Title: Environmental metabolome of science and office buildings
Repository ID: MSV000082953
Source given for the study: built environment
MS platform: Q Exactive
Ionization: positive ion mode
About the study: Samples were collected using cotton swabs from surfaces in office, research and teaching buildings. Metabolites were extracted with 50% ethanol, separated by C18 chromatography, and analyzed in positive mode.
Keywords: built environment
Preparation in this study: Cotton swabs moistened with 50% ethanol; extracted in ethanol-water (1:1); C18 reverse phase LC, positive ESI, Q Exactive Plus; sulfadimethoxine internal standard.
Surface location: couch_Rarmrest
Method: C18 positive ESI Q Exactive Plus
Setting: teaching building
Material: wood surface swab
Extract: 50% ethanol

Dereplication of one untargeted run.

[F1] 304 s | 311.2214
67.054   26 C5H7+ / 71.086   38 C5H11+ / 81.070   34 C6H9+ / 83.085   22 C6H11+ / 93.070   32 C7H9+ / 95.085   50 C7H11+ / 99.044   21 C5H7O2+ / 99.080   51 C6H11O+ / 107.085   32 C8H11+ / 109.101   40 C8H13+ / 111.080   22 C7H11O+ / 119.085   26 C9H11+ / 121.101   22 C9H13+ / 123.080   31 C8H11O+ / 125.096   30 C8H13O+ / 127.112   21 / 133.101   26 / 137.096   30 C9H13O+ / 139.112   33 / 149.096   25 C10H13O+ / 151.112   36 C10H15O+ / 155.106   59 C9H15O2+ / 177.127   21 / 183.102   24 / 275.200   64 C18H27O2+ / 293.175   21 / 293.211   100 C18H29O3+ / 311.221   24 C18H31O4+ precursor.
Call: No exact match. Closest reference: 8-hydroxy-8-(3-octyloxiran-2-yl)octanoic acid, CCCCCCCCC1OC1C(O)CCCCCCC(=O)O ([M+H-H2O]+ 297.2424), shifted by +13.9793 (+O -H2). Ion formula C18H31O4+. The scaffold is a hypothesis.

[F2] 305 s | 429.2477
55.054   17 C4H7+ / 67.054   11 C5H7+ / 69.034   7 C4H5O+ / 69.070   20 C5H9+ / 79.054   9 C6H7+ / 81.070   25 C6H9+ / 83.049   8 C5H7O+ / 83.085   20 C6H11+ / 93.070   17 C7H9+ / 95.085   10 C7H11+ / 97.065   10 C6H9O+ / 97.101   68 C7H13+ / 107.085   21 C8H11+ / 111.117   9 C8H15+ / 121.101   45 C9H13+ / 125.096   77 C8H13O+ / 135.080   7 C9H11O+ / 139.112   64 C9H15O+ / 143.107   6 C8H15O2+ / 149.096   7 C10H13O+ / 153.091   7 C9H13O2+ / 171.101   7 C9H15O3+ / 189.112   57 C9H17O4+ / 203.128   58 C10H19O4+ / 227.127   33 C12H19O4+ / 241.143   34 C13H21O4+ / 411.238   19 C22H35O7+ / 429.248   100 C22H37O8+ precursor.
Call: Ion formula C22H37O8+; adduct and structure open.

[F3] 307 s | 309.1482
81.070   17 C6H9+ / 93.070   24 C7H9+ / 95.085   22 C7H11+ / 99.044   25 C5H7O2+ / 99.080   19 C6H11O+ / 105.070   25 C8H9+ / 107.049   58 C7H7O+ / 107.085   20 C8H11+ / 109.065   17 C7H9O+ / 123.080   17 C8H11O+ / 125.096   18 C8H13O+ / 131.049   17 C9H7O+ / 131.086   18 C10H11+ / 133.065   74 C9H9O+ / 137.060   77 C8H9O2+ / 147.080   31 C10H11O+ / 161.060   75 C10H9O2+ / 162.067   100 C10H10O2+• / 163.075   32 C10H11O2+ / 175.075   17 C11H11O2+ / 185.096   29 C13H13O+ / 193.122   24 C12H17O2+ / 229.086   21 C14H13O3+ / 235.075   33 C16H11O2+ / 255.102   17 C16H15O3+ / 267.102   46 C17H15O3+ / 273.185   21 / 291.195   47.
Call: Ion formula C20H21O3+; adduct and structure open.

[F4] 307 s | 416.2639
55.054   20 C4H7+ / 67.054   17 C5H7+ / 81.070   17 C6H9+ / 83.049   11 C5H7O+ / 83.085   23 C6H11+ / 85.065   14 C5H9O+ / 93.070   16 C7H9+ / 95.085   15 C7H11+ / 97.101   53 C7H13+ / 99.044   56 C5H7O2+ / 101.060   27 C5H9O2+ / 107.085   23 C8H11+ / 109.101   23 C8H13+ / 113.060   16 C6H9O2+ / 125.096   74 C8H13O+ / 133.101   19 C10H13+ / 167.070   100 C9H11O3+ / 173.060   19 C11H9O2+ / 175.111   22 C12H15O+ / 181.049   46 C9H9O4+ / 189.112   61 C9H17O4+ / 193.122   39 C12H17O2+ / 211.133   78 C12H19O3+ / 227.128   44 C12H19O4+ / 229.143   11 C12H21O4+ / 245.137   14 C12H21O5+ / 387.143   15 / 399.238   26 C21H35O7+.
Call: Ion C21H38NO7+, likely [M+NH4]+ of C21H34O7; structure open.

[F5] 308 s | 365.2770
123.042   2 C5H8NaO2+ / 126.052   39 C4H9NNaO2+ / 240.232   20 C15H30NO+ / 241.235   2 / 262.214   30 C15H29NNaO+ / 263.217   3 / 303.240   1 / 307.272   42 C17H36N2NaO+ / 308.275   5 / 321.287   1 / 365.277   100 C19H38N2NaO3+ precursor.
Call: Lauramidopropyl betaine, CCCCCCCCCCCC(=O)NCCC[N+](C)(C)CC(=O)[O-] or a close isomer (C19H38N2O3, [M+Na]+). Class: Carboxylic acids and derivatives.
Ranked candidates for C19H38N2O3 [M+Na]+: Lauramidopropyl betaine, CCCCCCCCCCCC(=O)NCCC[N+](C)(C)CC(=O)[O-], p=93%; not listed, p=7%

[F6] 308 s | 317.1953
55.055   14 C4H7+ / 67.054   4 / 69.070   18 C5H9+ / 71.049   4 C4H7O+ / 81.070   10 C6H9+ / 83.049   17 C5H7O+ / 83.085   5 C6H11+ / 93.070   19 C7H9+ / 95.049   4 / 95.085   14 C7H11+ / 97.065   11 C6H9O+ / 99.044   4 / 101.060   80 C5H9O2+ / 107.085   12 C8H11+ / 109.101   9 C8H13+ / 111.044   100 / 111.080   13 / 111.117   5 / 129.055   89 C6H9O3+ / 135.117   50 C10H15+ / 147.065   77 C6H11O4+ / 149.060   4 / 153.127   72 C10H17O+ / 154.131   4 / 171.138   56 / 226.217   6 / 281.174   23 C16H25O4+ / 299.185   13 C16H27O5+.
Call: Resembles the [M+H]+ spectrum of 3-hydroxydecanoyl glutamic acid (CCCCCCCC(O)CC(=O)NC(CCC(=O)O)C(=O)O, m/z 318.1911); the precursor differs by +CH -N. So [M+H]+ of C16H28O6. The scaffold is a hypothesis.

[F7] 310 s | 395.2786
69.034   14 C4H5O+ / 71.049   12 C4H7O+ / 81.070   10 C6H9+ / 85.065   13 C5H9O+ / 93.070   12 C7H9+ / 95.085   13 C7H11+ / 99.044   14 C5H7O2+ / 99.080   13 C6H11O+ / 107.086   21 C8H11+ / 109.101   15 C8H13+ / 119.085   10 C9H11+ / 123.080   14 C8H11O+ / 125.096   100 C8H13O+ / 127.075   10 C7H11O2+ / 127.112   24 C8H15O+ / 133.101   13 C10H13+ / 149.096   12 C10H13O+ / 151.112   13 C10H15O+ / 155.106   20 C9H15O2+ / 165.127   13 C11H17O+ / 177.054   34 C10H9O3+ / 189.128   14 C13H17O+ / 207.138   10 C13H19O2+ / 209.153   11 C13H21O2+ / 221.153   15 C14H21O2+ / 295.227   11 C18H31O3+ / 359.258   19 C23H35O3+ / 377.270   24.
Call: Ion formula C23H39O5+; adduct and structure open.

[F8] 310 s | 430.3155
81.070   14 C6H9+ / 85.065   13 C5H9O+ / 93.070   12 C7H9+ / 95.085   11 C7H11+ / 99.044   18 C5H7O2+ / 107.085   17 C8H11+ / 109.101   17 C8H13+ / 121.101   11 C9H13+ / 123.080   12 C8H11O+ / 125.096   100 C8H13O+ / 127.075   12 C7H11O2+ / 127.112   23 C8H15O+ / 135.080   12 C9H11O+ / 151.111   13 C10H15O+ / 155.107   20 C9H15O2+ / 165.127   16 C11H17O+ / 183.138   13 C11H19O2+ / 189.127   14 C13H17O+ / 193.158   13 C13H21O+ / 207.138   12 C13H19O2+ / 221.153   22 C14H21O2+ / 227.127   13 C12H19O4+ / 295.226   13 C18H31O3+ / 359.257   26 C23H35O3+ / 377.268   70 C23H37O4+ / 395.280   83 C23H39O5+ / 396.284   14 / 430.315   12 C23H44NO6+ precursor.
Call: Ion C23H44NO6+, likely [M+NH4]+ of C23H40O6; structure open.

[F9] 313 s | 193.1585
59.049   5 C3H7O+ / 81.070   6 C6H9+ / 91.054   3 / 93.070   48 C7H9+ / 95.085   4 C7H11+ / 105.070   13 C8H9+ / 107.085   9 C8H11+ / 119.085   10 C9H11+ / 133.065   13 / 133.101   11 C10H13+ / 135.044   4 / 135.081   3 / 135.117   100 C10H15+ / 136.120   7 / 137.096   3 / 147.055   7 / 147.117   7 C11H15+ / 149.023   5 / 153.055   3 / 161.060   29 / 162.063   2 / 175.050   18 / 175.112   3 / 175.148   31 C13H19+ / 176.151   3 / 193.159   11 C13H21O+ precursor.
Call: Ion formula C13H21O+; adduct and structure open.

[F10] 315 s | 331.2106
55.055   8 C4H7+ / 67.054   8 C5H7+ / 69.070   9 C5H9+ / 81.070   10 C6H9+ / 83.085   29 C6H11+ / 93.070   7 C7H9+ / 95.085   8 C7H11+ / 97.101   34 C7H13+ / 107.085   12 C8H11+ / 111.080   18 C7H11O+ / 121.101   6 C9H13+ / 123.080   6 C8H11O+ / 125.096   60 C8H13O+ / 129.091   7 C7H13O2+ / 135.080   7 C9H11O+ / 137.060   5 C8H9O2+ / 139.075   8 C8H11O2+ / 139.112   11 C9H15O+ / 143.107   12 C8H15O2+ / 149.060   18 C9H9O2+ / 153.091   8 C9H13O2+ / 157.086   7 C8H13O3+ / 171.102   13 C9H15O3+ / 175.096   49 C8H15O4+ / 189.112   100 C9H17O4+ / 190.115   6 / 279.195   9 / 313.203   10.
Call: Ion C17H31O6+, likely [M+H]+ of C17H30O6; structure open.

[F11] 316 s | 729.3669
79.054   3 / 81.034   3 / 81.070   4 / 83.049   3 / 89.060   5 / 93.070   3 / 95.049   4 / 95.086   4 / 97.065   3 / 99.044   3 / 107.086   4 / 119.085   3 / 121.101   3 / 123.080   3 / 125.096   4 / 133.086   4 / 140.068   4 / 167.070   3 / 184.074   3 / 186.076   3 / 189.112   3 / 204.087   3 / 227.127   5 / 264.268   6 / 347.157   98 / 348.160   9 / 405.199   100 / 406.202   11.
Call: No confident match or formula.

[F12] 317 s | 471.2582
55.055   5 C4H7+ / 67.054   5 C5H7+ / 81.070   9 C6H9+ / 83.086   6 C6H11+ / 93.070   8 C7H9+ / 95.085   11 C7H11+ / 97.101   15 C7H13+ / 99.044   6 C5H7O2+ / 107.085   11 C8H11+ / 109.101   7 C8H13+ / 111.080   4 C7H11O+ / 119.085   5 C9H11+ / 121.101   8 C9H13+ / 125.096   26 C8H13O+ / 135.080   4 C9H11O+ / 135.117   14 C10H15+ / 137.132   5 C10H17+ / 145.101   8 C11H13+ / 149.096   5 C10H13O+ / 153.091   5 C9H13O2+ / 163.112   26 C11H15O+ / 181.122   7 C11H17O2+ / 189.112   19 C9H17O4+ / 227.128   100 C12H19O4+ / 228.131   8 / 245.138   24 C12H21O5+ / 283.154   8 C15H23O5+ / 453.248   31 C24H37O8+.
Call: Ion formula probably C24H39O9+.

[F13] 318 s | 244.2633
55.055   2 C4H7+ / 57.034   1 C3H5O+ / 57.070   14 C4H9+ / 59.049   1 C3H7O+ / 62.060   21 C2H8NO+ / 67.054   1 C5H7+ / 71.086   12 C5H11+ / 81.070   2 C6H9+ / 83.085   2 C6H11+ / 85.101   7 C6H13+ / 93.070   1 / 95.085   1 C7H11+ / 97.101   4 C7H13+ / 107.085   1 / 111.081   1 / 125.096   5 / 163.147   1 / 171.101   1 / 180.174   1 / 189.112   5 / 191.070   1 / 192.090   1 / 201.095   2 / 226.180   6 / 227.125   1 / 227.181   1 / 237.054   1 / 244.263   100 C15H34NO+ precursor.
Call: Ion C15H34NO+, likely [M+H]+ of C15H33NO; structure open.
Ranked candidates for C15H33NO [M+H]+: 2-(tridecan-2-ylamino)ethanol, CCCCCCCCCCCC(C)NCCO, p=23%; not listed, p=77%

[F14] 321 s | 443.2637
55.055   15 C4H7+ / 59.049   30 C3H7O+ / 67.054   15 C5H7+ / 69.070   23 C5H9+ / 71.049   12 C4H7O+ / 79.054   10 C6H7+ / 81.070   22 C6H9+ / 83.085   26 C6H11+ / 93.070   21 C7H9+ / 95.085   16 C7H11+ / 97.065   17 C6H9O+ / 97.101   58 C7H13+ / 99.044   11 C5H7O2+ / 107.086   30 C8H11+ / 109.101   11 C8H13+ / 111.080   12 C7H11O+ / 121.101   10 C9H13+ / 125.096   81 C8H13O+ / 135.080   10 C9H11O+ / 135.117   63 C10H15+ / 153.127   39 C10H17O+ / 163.112   10 C11H15O+ / 189.112   56 C9H17O4+ / 217.143   55 C11H21O4+ / 227.127   44 C12H19O4+ / 255.159   33 C14H23O4+ / 425.253   27 C23H37O7+ / 443.264   100 C23H39O8+ precursor.
Call: Ion formula C23H39O8+; adduct and structure open.

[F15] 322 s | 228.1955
55.054   17 C4H7+ / 67.054   29 C5H7+ / 69.070   24 C5H9+ / 71.049   19 C4H7O+ / 81.070   44 C6H9+ / 83.085   44 C6H11+ / 93.070   14 C7H9+ / 95.085   85 C7H11+ / 97.101   36 C7H13+ / 99.044   15 C5H7O2+ / 99.080   15 C6H11O+ / 107.086   14 C8H11+ / 109.101   100 C8H13+ / 111.080   16 C7H11O+ / 119.086   20 C9H11+ / 123.080   22 C8H11O+ / 125.096   21 C8H13O+ / 127.112   16 C8H15O+ / 130.123   27 C7H16NO+ / 133.101   24 C10H13+ / 147.117   16 C11H15+ / 151.112   22 C10H15O+ / 163.940   14 / 163.965   14 / 175.148   69 C13H19+ / 193.159   37 C13H21O+ / 209.153   18 / 228.197   24 C13H26NO2+ precursor.
Call: Ion formula C13H26NO2+; adduct and structure open. Class: Fatty Acyls.

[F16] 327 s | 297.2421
57.070   83 C4H9+ / 67.054   47 C5H7+ / 69.070   43 C5H9+ / 71.086   41 C5H11+ / 81.070   81 C6H9+ / 83.086   46 C6H11+ / 93.070   48 C7H9+ / 95.085   89 C7H11+ / 97.065   26 C6H9O+ / 99.080   32 C6H11O+ / 107.049   29 C7H7O+ / 107.085   45 C8H11+ / 109.065   25 C7H9O+ / 109.101   64 C8H13+ / 111.080   39 C7H11O+ / 119.086   25 C9H11+ / 121.101   44 C9H13+ / 123.117   25 C9H15+ / 125.096   29 C8H13O+ / 127.112   56 C8H15O+ / 133.065   70 C9H9O+ / 133.101   25 C10H13+ / 135.117   53 C10H15+ / 149.133   25 C11H17+ / 256.263   88 / 261.221   33 C18H29O+ / 279.195   48 / 279.231   100 C18H31O2+.
Call: Ion formula C18H33O3+; adduct and structure open.

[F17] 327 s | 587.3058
55.055   14 C4H7+ / 59.049   15 C3H7O+ / 67.054   16 C5H7+ / 79.054   13 C6H7+ / 81.070   27 C6H9+ / 83.085   30 C6H11+ / 93.070   13 C7H9+ / 95.086   28 C7H11+ / 97.101   41 C7H13+ / 107.086   21 C8H11+ / 109.101   22 C8H13+ / 111.080   25 C7H11O+ / 123.080   71 C8H11O+ / 125.096   74 C8H13O+ / 139.075   26 C8H11O2+ / 141.091   23 C8H13O2+ / 153.091   30 C9H13O2+ / 175.096   37 C8H15O4+ / 187.096   28 C9H15O4+ / 189.112   75 C9H17O4+ / 213.112   67 C11H17O4+ / 227.128   100 C12H19O4+ / 243.122   16 C12H19O5+ / 245.137   14 / 383.206   43 C20H31O7+ / 399.199   40 / 413.217   35 C21H33O8+ / 569.293   60.
Call: Ion formula C29H47O12+; adduct and structure open.

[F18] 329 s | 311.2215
67.054   30 C5H7+ / 69.070   24 C5H9+ / 71.049   39 C4H7O+ / 71.086   42 C5H11+ / 81.070   44 C6H9+ / 83.086   34 C6H11+ / 93.070   43 C7H9+ / 95.085   60 C7H11+ / 99.044   40 C5H7O2+ / 99.081   45 C6H11O+ / 107.085   40 C8H11+ / 109.101   49 C8H13+ / 111.080   30 C7H11O+ / 121.101   32 C9H13+ / 123.080   32 C8H11O+ / 125.096   35 C8H13O+ / 127.112   72 / 133.101   30 / 137.096   28 C9H13O+ / 139.112   24 / 151.112   24 C10H15O+ / 155.107   100 C9H15O2+ / 163.112   27 C11H15O+ / 165.127   32 C11H17O+ / 251.201   25 / 275.200   73 C18H27O2+ / 293.211   74 C18H29O3+ / 311.222   27 C18H31O4+ precursor.
Call: Level 3: related to the [M+H-H2O]+ ion of 8-hydroxy-8-(3-octyloxiran-2-yl)octanoic acid, CCCCCCCCC1OC1C(O)CCCCCCC(=O)O, with +O -H2 (+13.9793 Da). Ion formula C18H31O4+. Treat the relationship as a lead only.

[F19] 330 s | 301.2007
55.054   13 C4H7+ / 67.054   20 C5H7+ / 69.070   12 C5H9+ / 71.085   8 C5H11+ / 81.070   59 C6H9+ / 83.049   13 C5H7O+ / 83.085   10 C6H11+ / 85.065   7 C5H9O+ / 93.070   6 C7H9+ / 95.085   59 C7H11+ / 97.101   9 C7H13+ / 99.080   10 C6H11O+ / 101.060   65 C5H9O2+ / 107.085   7 C8H11+ / 111.044   86 C6H7O2+ / 113.059   10 C6H9O2+ / 125.096   8 C8H13O+ / 129.054   100 C6H9O3+ / 135.116   5 C10H15+ / 137.132   21 C10H17+ / 138.128   7 / 147.065   57 C6H11O4+ / 153.127   7 C10H17O+ / 155.143   9 C10H19O+ / 240.232   25 / 256.170   6 / 265.179   9 C16H25O3+ / 283.192   15.
Call: Ion formula C16H29O5+; adduct and structure open.

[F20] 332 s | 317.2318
55.054   24 C4H7+ / 57.070   10 C4H9+ / 67.054   8 C5H7+ / 69.070   23 C5H9+ / 71.086   12 C5H11+ / 81.070   23 C6H9+ / 83.049   10 C5H7O+ / 83.085   36 C6H11+ / 93.070   7 C7H9+ / 95.085   25 C7H11+ / 97.101   59 C7H13+ / 101.060   100 C5H9O2+ / 107.086   8 C8H11+ / 109.101   13 C8H13+ / 111.044   57 C6H7O2+ / 111.117   18 C8H15+ / 121.101   9 C9H13+ / 129.054   73 C6H9O3+ / 133.101   8 C10H13+ / 135.117   8 C10H15+ / 137.132   8 C10H17+ / 147.065   58 C6H11O4+ / 247.069   10 / 263.201   10 C17H27O2+ / 263.236   9 / 281.211   46 C17H29O3+ / 283.190   11 C16H27O4+ / 299.224   14.
Call: Ion C17H33O5+, likely [M+H]+ of C17H32O5; structure open.

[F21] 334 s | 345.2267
55.055   6 C4H7+ / 67.054   2 / 69.070   8 C5H9+ / 81.070   4 / 83.085   37 C6H11+ / 85.028   3 / 93.070   4 C7H9+ / 95.085   5 C7H11+ / 97.065   3 / 97.101   4 / 107.085   4 / 109.101   2 / 111.080   27 C7H11O+ / 121.101   4 C9H13+ / 125.096   6 C8H13O+ / 129.091   7 C7H13O2+ / 135.117   9 C10H15+ / 139.075   14 C8H11O2+ / 139.112   7 C9H15O+ / 153.127   12 C10H17O+ / 157.086   16 C8H13O3+ / 171.138   6 C10H19O2+ / 175.096   100 C8H15O4+ / 176.100   5 / 189.112   10 C9H17O4+ / 203.106   3 / 309.206   7 C18H29O4+ / 327.217   8 C18H31O5+.
Call: Ion C18H33O6+, likely [M+H]+ of C18H32O6; structure open.
Ranked candidates for C18H32O6 [M+H]+: O=C(O)CCCCCCCCCOC(=O)CCCCCCC(=O)O (in silico), p=10%; not listed, p=90%

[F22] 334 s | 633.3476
55.054   6 C4H7+ / 67.054   10 C5H7+ / 81.069   6 C6H9+ / 83.085   12 C6H11+ / 93.070   6 C7H9+ / 97.101   31 C7H13+ / 107.085   12 C8H11+ / 109.101   18 C8H13+ / 125.096   53 C8H13O+ / 135.080   6 C9H11O+ / 153.091   9 C9H13O2+ / 171.102   11 C9H15O3+ / 173.117   20 C9H17O3+ / 189.112   69 C9H17O4+ / 213.112   8 C11H17O4+ / 227.128   100 C12H19O4+ / 228.131   8 / 233.076   6 / 245.138   12 C12H21O5+ / 397.222   19 C21H33O7+ / 399.238   16 C21H35O7+ / 415.233   25 C21H35O8+ / 427.232   24 C22H35O8+ / 445.184   7 / 445.241   32 / 551.322   6 C30H47O9+ / 569.332   15 C30H49O10+ / 615.338   9 C31H51O12+.
Call: Ion formula probably C31H53O13+. Another ion of the same compound would help confirm this.
